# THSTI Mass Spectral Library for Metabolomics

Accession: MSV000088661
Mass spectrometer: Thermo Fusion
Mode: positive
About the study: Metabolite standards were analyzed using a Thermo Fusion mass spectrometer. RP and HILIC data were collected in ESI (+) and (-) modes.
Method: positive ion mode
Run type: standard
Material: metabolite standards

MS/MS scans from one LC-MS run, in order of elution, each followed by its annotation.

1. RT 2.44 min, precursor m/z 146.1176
77.0384	8	C6H5+ (CH11NO2 lost)
86.0600	68	C4H8NO+ (C3H8O lost)
86.0964	100	C5H12N+ (C2H4O2 lost)
91.0541	21
95.0489	15
98.0210	7
104.0493	15
104.9919	20
105.0446	8
115.8645	5
117.0571	9
118.0650	15
128.0492	7
146.1171	24	C7H16NO2+ (precursor)
Ion formula C7H16NO2+; adduct and structure open.

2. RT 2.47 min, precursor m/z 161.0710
89.0383	9	C7H5+ (C2H4N2O lost)
106.8577	4
116.0492	12	C8H6N+ (CH3NO lost)
144.0437	6	C9H6NO+ (NH3 lost)
161.0705	100	C9H9N2O+ (precursor)
Likely formula C9H8N2O ([M+H]+, ion C9H9N2O+).

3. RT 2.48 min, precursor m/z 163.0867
92.0493	32	C6H6N+ (C3H5NO lost)
117.0568	10
120.0441	100	C7H6NO+ (C2H5N lost)
126.1512	5
130.0649	9
132.0802	5
Likely formula C9H10N2O ([M+H]+, ion C9H11N2O+).
